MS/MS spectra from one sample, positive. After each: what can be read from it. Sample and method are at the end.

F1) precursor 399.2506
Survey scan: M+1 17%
{55.0540, 459} = C4H7+
{57.0696, 960} = C4H9+
{73.0282, 56} = C3H5O2+
{83.0852, 380} = C6H11+
{98.9838, 240} = H4O4P+
{101.0956, 208} = C6H13O+
{124.9993, 81} = C2H6O4P+
{143.0099, 153} = C2H8O5P+
{199.0724, 1000} = C6H16O5P+
{299.1609, 336} = C12H28O6P+
ID: Tri(butoxyethyl)phosphate, CCCCOCCOP(=O)(OCCOCCCC)OCCOCCCC or a close isomer (C18H39O7P, [M+H]+). Class: Organic phosphoric acids and derivatives. Elutes at 780 s. CE 35.
Candidates for C18H39O7P [M+H]+, with the chance of each: 0.48 Tri(butoxyethyl)phosphate, CCCCOCCOP(=O)(OCCOCCCC)OCCOCCCC; 0.52 not listed

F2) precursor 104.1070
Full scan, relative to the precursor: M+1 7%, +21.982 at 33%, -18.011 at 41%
{44.0493, 218} = C2H6N+ loss of C3H8O
{45.0333, 406} = C2H5O+ loss of C3H9N
{45.0571, 76}
{50.9285, 33}
{58.0649, 435} = C3H8N+ dimethyliminium
{59.0728, 63}
{60.0805, 714} = C3H10N+ protonated trimethylamine
{104.1066, 1000} = C5H14NO+ precursor
ID: [M]+, C5H14NO, C[N+](C)(C)CCO, Choline [level 2]. (Organic nitrogen compounds > Organonitrogen compounds). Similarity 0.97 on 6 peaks. Elutes at 780 s. CE 35.

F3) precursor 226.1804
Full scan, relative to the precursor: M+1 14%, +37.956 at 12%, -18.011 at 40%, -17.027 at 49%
{55.0540, 424} = C4H7+
{67.0539, 502} = C5H7+
{69.0695, 322} = C5H9+
{79.0539, 539} = C6H7+
{81.0695, 1000} = C6H9+
{83.0851, 422} = C6H11+
{91.0538, 782} = C7H7+
{93.0695, 397} = C7H9+
{95.0851, 625} = C7H11+
{107.0851, 286} = C8H11+
ID: Ion formula C13H24NO2+; adduct and structure open. Elutes at 781 s. CE 35.

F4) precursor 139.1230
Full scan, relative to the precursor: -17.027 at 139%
{43.0177, 186}
{47.0674, 82}
{56.9646, 159}
{56.9931, 99}
{57.0697, 176} = C4H9+ loss of C4H6N2
{83.0599, 604} = C4H7N2+ loss of C4H8
{93.0441, 119}
{123.0911, 260} = C7H11N2+ loss of CH4
{139.1224, 1000} = C8H15N2+ precursor
ID: Ion formula C8H15N2+; adduct and structure open. Elutes at 781 s. CE 35.

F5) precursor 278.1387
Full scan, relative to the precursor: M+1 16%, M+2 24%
{84.0805, 244} = C5H10N+
{102.0546, 129} = C4H8NO2+
{109.0644, 80} = C7H9O+
{114.0909, 879} = C6H12NO+
{121.0644, 523} = C8H9O+
{142.0858, 1000} = C7H12NO2+
{149.0957, 954} = C10H13O+
{170.0806, 254} = C8H12NO3+
{177.0903, 99} = C11H13O2+
{278.1387, 79} = C15H20NO4+ precursor
ID: C15H20NO4+; most likely C15H19NO4 as [M+H]+. No structure assigned. Class: Carboxylic acids and derivatives. Elutes at 781 s. CE 35.

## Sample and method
Organism or sample type: Homo sapiens
Mass spectrometer: Thermo Orbitrap Fusion Lumos Tribrid
Method: HILIC positive
Clinical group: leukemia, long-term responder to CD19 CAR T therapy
Time: day 28 after CAR T infusion
Treatment: CD19 CAR T cell therapy
Material: bone marrow serum
Sample: sample source: Bone marrow serum
Title: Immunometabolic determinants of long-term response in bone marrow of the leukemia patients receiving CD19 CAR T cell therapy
